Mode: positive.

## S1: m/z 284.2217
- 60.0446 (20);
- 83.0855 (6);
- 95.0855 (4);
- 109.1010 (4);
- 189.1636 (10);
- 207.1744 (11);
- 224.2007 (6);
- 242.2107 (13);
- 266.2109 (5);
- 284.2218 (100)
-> The ion is C16H30NO3+. Retention time: 14.2 min.
Peak assignments: 284.2218: C16H30NO3+ (precursor); 266.2109: C16H28NO2+; 242.2107: C14H28NO2+; 224.2007: C14H26NO+; 207.1744: C14H23O+; 189.1636: C14H21+; 109.1010: C8H13+; 95.0855: C7H11+; 83.0855: C6H11+; 60.0446: C2H6NO+

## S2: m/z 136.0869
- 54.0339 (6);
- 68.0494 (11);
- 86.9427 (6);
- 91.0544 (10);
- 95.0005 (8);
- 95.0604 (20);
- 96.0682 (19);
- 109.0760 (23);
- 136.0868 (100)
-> The ion is C7H10N3+. Retention time: 14.5 min.
Peak assignments: 136.0868: C7H10N3+ (precursor); 109.0760: C6H9N2+; 95.0604: C5H7N2+; 68.0494: C4H6N+; 54.0339: C3H4N+

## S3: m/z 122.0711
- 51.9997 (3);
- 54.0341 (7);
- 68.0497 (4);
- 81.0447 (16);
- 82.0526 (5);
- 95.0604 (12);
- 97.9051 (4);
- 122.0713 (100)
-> The ion is C6H8N3+. Retention time: 14.3 min.
Peak assignments: 122.0713: C6H8N3+ (precursor); 95.0604: C5H7N2+; 81.0447: C4H5N2+; 68.0497: C4H6N+; 54.0341: C3H4N+

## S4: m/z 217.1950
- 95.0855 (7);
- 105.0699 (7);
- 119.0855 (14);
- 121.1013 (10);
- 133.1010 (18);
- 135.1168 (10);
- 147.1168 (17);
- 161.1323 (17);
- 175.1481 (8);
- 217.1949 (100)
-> The ion is C16H25+. Retention time: 13.9 min.
Peak assignments: 217.1949: C16H25+ (precursor); 175.1481: C13H19+; 161.1323: C12H17+; 147.1168: C11H15+; 135.1168: C10H15+; 133.1010: C10H13+; 121.1013: C9H13+; 119.0855: C9H11+; 105.0699: C8H9+; 95.0855: C7H11+

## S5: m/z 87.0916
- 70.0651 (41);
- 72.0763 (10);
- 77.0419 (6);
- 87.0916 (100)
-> Likely formula C4H10N2 ([M+H]+, ion C4H11N2+). Retention time: 14.0 min.
Candidates for C4H10N2 [M+H]+, with the chance of each: 3-iminobutan-2-amine, CC(=N)C(C)N, p=0.37; 2-methylcyclopropane-1,1-diamine, CC1CC1(N)N, p=0.06; 1-Aminopyrrolidine, NN1CCCC1, p=0.04; other, p=0.53
Peak assignments: 87.0916: C4H11N2+ (precursor); 70.0651: C4H8N+

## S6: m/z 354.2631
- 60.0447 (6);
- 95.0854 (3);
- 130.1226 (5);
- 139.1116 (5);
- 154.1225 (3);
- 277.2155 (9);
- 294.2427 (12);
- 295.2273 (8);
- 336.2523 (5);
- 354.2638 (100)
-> The ion is C20H36NO4+. Retention time: 14.3 min.
Peak assignments: 354.2638: C20H36NO4+ (precursor); 336.2523: C20H34NO3+; 295.2273: C18H31O3+; 294.2427: C18H32NO2+; 277.2155: C18H29O2+; 154.1225: C9H16NO+; 139.1116: C9H15O+; 130.1226: C7H16NO+; 95.0854: C7H11+; 60.0447: C2H6NO+

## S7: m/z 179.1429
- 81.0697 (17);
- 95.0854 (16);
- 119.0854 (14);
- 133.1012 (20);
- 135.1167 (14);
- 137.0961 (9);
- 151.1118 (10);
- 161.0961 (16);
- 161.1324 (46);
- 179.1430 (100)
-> The ion is C12H19O+. Retention time: 13.9 min.
Peak assignments: 179.1430: C12H19O+ (precursor); 161.1324: C12H17+; 151.1118: C10H15O+; 137.0961: C9H13O+; 135.1167: C10H15+; 133.1012: C10H13+; 119.0854: C9H11+; 95.0854: C7H11+; 81.0697: C6H9+

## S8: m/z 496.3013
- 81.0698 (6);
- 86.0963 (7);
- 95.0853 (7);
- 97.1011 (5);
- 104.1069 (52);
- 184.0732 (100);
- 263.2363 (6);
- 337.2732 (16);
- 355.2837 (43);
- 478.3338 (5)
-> The ion is C23H47NO8P+. Likely class: Glycerophospholipids. Retention time: 14.0 min.
Peak assignments: 355.2837: C21H39O4+; 337.2732: C21H37O3+; 263.2363: C18H31O+; 184.0732: C5H15NO4P+; 104.1069: C5H14NO+; 97.1011: C7H13+; 95.0853: C7H11+; 86.0963: C5H12N+; 81.0698: C6H9+

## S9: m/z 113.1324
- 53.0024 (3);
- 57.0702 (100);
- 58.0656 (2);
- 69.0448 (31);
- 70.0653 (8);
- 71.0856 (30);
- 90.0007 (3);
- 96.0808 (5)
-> The ion is C8H17+. Retention time: 14.3 min.
Peak assignments: 71.0856: C5H11+; 57.0702: C4H9+

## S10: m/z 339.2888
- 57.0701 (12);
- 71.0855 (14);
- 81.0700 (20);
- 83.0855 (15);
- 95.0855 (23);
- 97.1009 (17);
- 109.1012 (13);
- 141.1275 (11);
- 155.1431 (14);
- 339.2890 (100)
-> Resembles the [M+H-H2O]+ spectrum of FA 18:1;O methyl ester (m/z 295.2632); the precursor differs by +C2H4O. Ion formula C21H39O3+. The link is tentative. Retention time: 14.6 min.
Peak assignments: 339.2890: C21H39O3+ (precursor); 155.1431: C10H19O+; 141.1275: C9H17O+; 109.1012: C8H13+; 97.1009: C7H13+; 95.0855: C7H11+; 83.0855: C6H11+; 81.0700: C6H9+; 71.0855: C5H11+; 57.0701: C4H9+

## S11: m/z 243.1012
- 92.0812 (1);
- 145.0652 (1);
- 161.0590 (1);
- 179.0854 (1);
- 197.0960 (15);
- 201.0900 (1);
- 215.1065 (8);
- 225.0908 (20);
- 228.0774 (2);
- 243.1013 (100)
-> The ion is C15H15O3+. Retention time: 14.3 min.
Peak assignments: 243.1013: C15H15O3+ (precursor); 225.0908: C15H13O2+; 215.1065: C14H15O2+; 201.0900: C13H13O2+; 197.0960: C14H13O+; 179.0854: C14H11+; 161.0590: C10H9O2+; 145.0652: C10H9O+

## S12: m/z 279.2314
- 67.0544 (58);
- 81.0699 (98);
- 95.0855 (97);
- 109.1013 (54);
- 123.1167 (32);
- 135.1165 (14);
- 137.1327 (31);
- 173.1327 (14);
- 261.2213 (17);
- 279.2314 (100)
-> The ion is C18H31O2+. Retention time: 14.6 min.
Peak assignments: 279.2314: C18H31O2+ (precursor); 261.2213: C18H29O+; 137.1327: C10H17+; 135.1165: C10H15+; 123.1167: C9H15+; 109.1013: C8H13+; 95.0855: C7H11+; 81.0699: C6H9+; 67.0544: C5H7+

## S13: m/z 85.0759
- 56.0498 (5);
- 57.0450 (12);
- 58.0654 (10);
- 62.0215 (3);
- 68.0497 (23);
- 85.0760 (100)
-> The ion is C4H9N2+. Retention time: 14.1 min.
Peak assignments: 85.0760: C4H9N2+ (precursor); 68.0497: C4H6N+; 58.0654: C3H8N+; 57.0450: C2H5N2+; 56.0498: C3H6N+

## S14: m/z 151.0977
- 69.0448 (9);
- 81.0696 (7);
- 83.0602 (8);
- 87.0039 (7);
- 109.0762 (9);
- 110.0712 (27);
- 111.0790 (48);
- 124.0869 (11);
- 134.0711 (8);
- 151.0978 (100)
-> The ion is C7H11N4+. Retention time: 14.1 min.
Peak assignments: 151.0978: C7H11N4+ (precursor); 134.0711: C7H8N3+; 124.0869: C6H10N3+; 110.0712: C5H8N3+; 109.0762: C6H9N2+; 83.0602: C4H7N2+; 69.0448: C3H5N2+

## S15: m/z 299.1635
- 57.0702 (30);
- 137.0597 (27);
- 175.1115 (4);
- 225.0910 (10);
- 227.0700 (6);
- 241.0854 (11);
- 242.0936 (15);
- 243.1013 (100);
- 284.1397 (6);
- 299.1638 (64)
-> The ion is C19H23O3+. Retention time: 14.3 min.
Peak assignments: 299.1638: C19H23O3+ (precursor); 243.1013: C15H15O3+; 242.0936: C15H14O3+•; 241.0854: C15H13O3+; 227.0700: C14H11O3+; 225.0910: C15H13O2+; 137.0597: C8H9O2+; 57.0702: C4H9+

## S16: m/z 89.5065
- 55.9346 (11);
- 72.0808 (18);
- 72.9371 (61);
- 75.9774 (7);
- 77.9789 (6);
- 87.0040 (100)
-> Unknown. Retention time: 14.1 min.

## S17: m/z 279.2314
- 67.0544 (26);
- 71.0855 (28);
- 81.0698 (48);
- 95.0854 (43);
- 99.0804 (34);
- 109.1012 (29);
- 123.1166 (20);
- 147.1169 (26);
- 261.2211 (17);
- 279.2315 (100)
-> The ion is C18H31O2+. Retention time: 14.2 min.
Peak assignments: 279.2315: C18H31O2+ (precursor); 261.2211: C18H29O+; 147.1169: C11H15+; 123.1166: C9H15+; 109.1012: C8H13+; 99.0804: C6H11O+; 95.0854: C7H11+; 81.0698: C6H9+; 71.0855: C5H11+; 67.0544: C5H7+

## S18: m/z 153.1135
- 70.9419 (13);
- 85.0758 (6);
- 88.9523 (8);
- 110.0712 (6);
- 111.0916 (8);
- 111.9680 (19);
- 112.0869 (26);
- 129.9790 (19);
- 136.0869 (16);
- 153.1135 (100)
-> The ion is C7H13N4+. Retention time: 14.1 min.
Peak assignments: 153.1135: C7H13N4+ (precursor); 136.0869: C7H10N3+; 112.0869: C5H10N3+; 111.0916: C6H11N2+; 110.0712: C5H8N3+; 85.0758: C4H9N2+

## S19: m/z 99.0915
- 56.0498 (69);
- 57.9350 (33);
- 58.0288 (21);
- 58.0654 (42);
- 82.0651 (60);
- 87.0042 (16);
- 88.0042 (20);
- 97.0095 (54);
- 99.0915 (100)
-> The ion is C5H11N2+. Retention time: 14.1 min.
Peak assignments: 99.0915: C5H11N2+ (precursor); 82.0651: C5H8N+; 58.0654: C3H8N+; 56.0498: C3H6N+

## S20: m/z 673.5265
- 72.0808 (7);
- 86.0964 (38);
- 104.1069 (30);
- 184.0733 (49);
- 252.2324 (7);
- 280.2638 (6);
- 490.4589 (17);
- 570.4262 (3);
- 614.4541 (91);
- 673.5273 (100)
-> Lipid SM 32:2;O2 (C37H73N2O6P, [M+H]+); chains and positions are not fixed. Retention time: 14.4 min.
Peak assignments: 673.5273: C37H74N2O6P+ (precursor); 614.4541: C34H65NO6P+; 280.2638: C18H34NO+; 252.2324: C16H30NO+; 184.0733: C5H15NO4P+; 104.1069: C5H14NO+; 86.0964: C5H12N+; 72.0808: C4H10N+

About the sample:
Sample origin: Homo sapiens
Preparation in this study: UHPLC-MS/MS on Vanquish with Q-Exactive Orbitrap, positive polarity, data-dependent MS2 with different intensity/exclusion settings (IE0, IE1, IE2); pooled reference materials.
Sample: method: LC-MS/MS positive, data-dependent MS2 setting IE1; material: serum (reference material SRM 971)
Dataset: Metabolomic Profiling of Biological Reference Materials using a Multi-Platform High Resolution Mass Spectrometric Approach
